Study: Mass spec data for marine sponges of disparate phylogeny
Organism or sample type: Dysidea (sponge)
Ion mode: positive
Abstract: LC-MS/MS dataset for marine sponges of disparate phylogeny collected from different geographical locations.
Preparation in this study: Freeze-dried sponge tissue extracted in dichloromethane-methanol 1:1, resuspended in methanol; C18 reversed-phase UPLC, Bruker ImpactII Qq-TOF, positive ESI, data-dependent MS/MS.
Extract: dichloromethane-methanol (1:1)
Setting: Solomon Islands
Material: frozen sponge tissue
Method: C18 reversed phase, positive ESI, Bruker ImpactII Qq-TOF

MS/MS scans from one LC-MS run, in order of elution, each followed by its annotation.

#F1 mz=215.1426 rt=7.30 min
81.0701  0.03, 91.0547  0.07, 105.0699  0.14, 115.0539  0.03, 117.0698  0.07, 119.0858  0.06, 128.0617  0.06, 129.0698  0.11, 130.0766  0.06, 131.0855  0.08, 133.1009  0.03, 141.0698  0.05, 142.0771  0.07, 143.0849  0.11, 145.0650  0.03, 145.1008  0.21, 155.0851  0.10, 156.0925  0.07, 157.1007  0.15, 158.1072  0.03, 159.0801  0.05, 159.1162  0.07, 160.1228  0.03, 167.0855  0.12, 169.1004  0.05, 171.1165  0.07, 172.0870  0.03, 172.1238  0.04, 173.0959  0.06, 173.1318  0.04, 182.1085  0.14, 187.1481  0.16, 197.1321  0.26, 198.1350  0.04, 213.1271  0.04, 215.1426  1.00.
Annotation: The ion is C15H19O+. Class: Prenol lipids. Confidence 1.00.
Fragment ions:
- 81.0701 C6H9+
- 91.0547 C7H7+
- 105.0699 C8H9+
- 115.0539 C9H7+
- 117.0698 C9H9+ (loss of C6H10O)
- 119.0858 C9H11+ (loss of C6H8O)
- 128.0617 C10H8+•
- 129.0698 C10H9+ (loss of C5H10O)
- 131.0855 C10H11+ (loss of C5H8O)
- 133.1009 C10H13+ (loss of C5H6O)
- 141.0698 C11H9+ (loss of C4H10O)
- 142.0771 C11H10+•
- 143.0849 C11H11+ (loss of C4H8O)
- 145.0650 C10H9O+ (loss of C5H10)
- 145.1008 C11H13+ (loss of C4H6O)
- 155.0851 C12H11+ (loss of C3H8O)
- 156.0925 C12H12+•
- 157.1007 C12H13+ (loss of C3H6O)
- 159.0801 C11H11O+ (loss of C4H8)
- 159.1162 C12H15+ (loss of C3H4O)
- 167.0855 C13H11+ (loss of C2H8O)
- 169.1004 C13H13+ (loss of C2H6O)
- 171.1165 C13H15+ (loss of C2H4O)
- 172.1238 C13H16+•
- 173.0959 C12H13O+ (loss of C3H6)
- 173.1318 C13H17+ (loss of C2H2O)
- 182.1085 C14H14+•
- 187.1481 C14H19+ (loss of CO)
- 197.1321 C15H17+ (loss of H2O)
- 215.1426 C15H19O+ (precursor)

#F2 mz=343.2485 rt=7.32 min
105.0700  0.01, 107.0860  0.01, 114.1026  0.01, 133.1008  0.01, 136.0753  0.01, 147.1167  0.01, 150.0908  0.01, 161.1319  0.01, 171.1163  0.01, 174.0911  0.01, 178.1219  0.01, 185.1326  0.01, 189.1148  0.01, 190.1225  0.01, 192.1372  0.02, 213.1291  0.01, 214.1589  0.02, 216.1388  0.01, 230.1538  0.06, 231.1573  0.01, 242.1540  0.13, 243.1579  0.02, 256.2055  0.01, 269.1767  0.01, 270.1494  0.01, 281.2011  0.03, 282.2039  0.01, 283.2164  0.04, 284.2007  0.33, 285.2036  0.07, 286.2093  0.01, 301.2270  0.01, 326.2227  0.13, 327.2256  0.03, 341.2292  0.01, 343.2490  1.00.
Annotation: C20H31N4O+; most likely C20H30N4O as [M+H]+. No structure assigned. Confidence 0.90.
Fragment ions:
- 214.1589 C15H20N+
- 230.1538 C15H20NO+
- 242.1540 C16H20NO+
- 281.2011 C19H25N2+ (loss of CH6N2O)
- 283.2164 C19H27N2+ (loss of CH4N2O)
- 284.2007 C19H26NO+ (loss of CH5N3)
- 326.2227 C20H28N3O+ (loss of NH3)
- 343.2490 C20H31N4O+ (precursor)

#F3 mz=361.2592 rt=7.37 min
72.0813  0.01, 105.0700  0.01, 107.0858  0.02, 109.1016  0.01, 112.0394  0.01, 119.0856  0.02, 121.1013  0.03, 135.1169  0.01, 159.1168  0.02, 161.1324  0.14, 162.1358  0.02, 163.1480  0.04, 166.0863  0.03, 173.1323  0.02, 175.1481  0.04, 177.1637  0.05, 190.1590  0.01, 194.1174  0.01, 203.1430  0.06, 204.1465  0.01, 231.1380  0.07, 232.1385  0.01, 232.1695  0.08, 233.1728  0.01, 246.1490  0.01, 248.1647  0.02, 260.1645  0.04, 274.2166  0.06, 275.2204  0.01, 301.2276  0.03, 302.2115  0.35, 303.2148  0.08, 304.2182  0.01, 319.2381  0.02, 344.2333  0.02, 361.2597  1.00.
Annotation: C20H33N4O2+; most likely C20H32N4O2 as [M+H]+. No structure assigned. Confidence 0.95.
Fragment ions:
- 107.0858 C8H11+
- 119.0856 C9H11+
- 159.1168 C12H15+
- 161.1324 C12H17+
- 163.1480 C12H19+
- 166.0863 C9H12NO2+
- 173.1323 C13H17+
- 175.1481 C13H19+
- 177.1637 C13H21+
- 203.1430 C14H19O+
- 231.1380 C15H19O2+
- 232.1695 C15H22NO+
- 248.1647 C15H22NO2+
- 260.1645 C16H22NO2+
- 274.2166 C18H28NO+ (loss of C2H5N3O)
- 301.2276 C19H29N2O+ (loss of CH4N2O)
- 302.2115 C19H28NO2+ (loss of CH5N3)
- 319.2381 C19H31N2O2+ (loss of CH2N2)
- 344.2333 C20H30N3O2+ (loss of NH3)
- 361.2597 C20H33N4O2+ (precursor)

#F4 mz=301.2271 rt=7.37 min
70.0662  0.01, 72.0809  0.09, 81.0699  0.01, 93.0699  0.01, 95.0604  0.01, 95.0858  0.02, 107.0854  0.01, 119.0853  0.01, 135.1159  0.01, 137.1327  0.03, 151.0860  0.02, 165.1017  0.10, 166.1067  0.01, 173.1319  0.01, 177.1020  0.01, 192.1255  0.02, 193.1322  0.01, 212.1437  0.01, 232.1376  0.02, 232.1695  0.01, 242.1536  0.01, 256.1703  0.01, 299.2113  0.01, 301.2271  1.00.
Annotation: The ion is C19H29N2O+. Confidence 0.97.
Fragment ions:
- 72.0809 C4H10N+
- 81.0699 C6H9+
- 93.0699 C7H9+
- 95.0604 C5H7N2+
- 95.0858 C7H11+
- 107.0854 C8H11+
- 119.0853 C9H11+
- 137.1327 C10H17+
- 151.0860 C8H11N2O+
- 165.1017 C9H13N2O+
- 173.1319 C13H17+
- 177.1020 C10H13N2O+
- 192.1255 C11H16N2O+•
- 212.1437 C15H18N+ (loss of C4H11NO)
- 232.1695 C15H22NO+ (loss of C4H7N)
- 242.1536 C16H20NO+ (loss of C3H9N)
- 256.1703 C17H22NO+ (loss of C2H7N)
- 301.2271 C19H29N2O+ (precursor)

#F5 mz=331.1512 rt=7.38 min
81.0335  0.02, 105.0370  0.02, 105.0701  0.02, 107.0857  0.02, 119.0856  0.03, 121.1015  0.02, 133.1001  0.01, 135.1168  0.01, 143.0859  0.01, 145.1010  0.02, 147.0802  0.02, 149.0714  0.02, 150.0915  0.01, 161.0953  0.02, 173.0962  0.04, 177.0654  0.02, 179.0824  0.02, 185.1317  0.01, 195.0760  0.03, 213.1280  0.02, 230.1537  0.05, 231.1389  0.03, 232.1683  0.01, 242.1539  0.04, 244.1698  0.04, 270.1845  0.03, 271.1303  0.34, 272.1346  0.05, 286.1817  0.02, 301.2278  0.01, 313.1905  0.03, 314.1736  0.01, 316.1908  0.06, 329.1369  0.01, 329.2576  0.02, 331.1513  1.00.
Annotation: C17H24NaO5+; most likely C17H24O5 as [M+Na]+. No structure assigned. Confidence 0.99.
Fragment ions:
- 81.0335 C5H5O+
- 105.0701 C8H9+
- 107.0857 C8H11+
- 119.0856 C9H11+
- 145.1010 C11H13+
- 147.0802 C10H11O+
- 161.0953 C11H13O+
- 173.0962 C12H13O+
- 213.1280 C15H17O+
- 231.1389 C15H19O2+
- 271.1303 C15H20NaO3+ (loss of C2H4O2)
- 331.1513 C17H24NaO5+ (precursor)
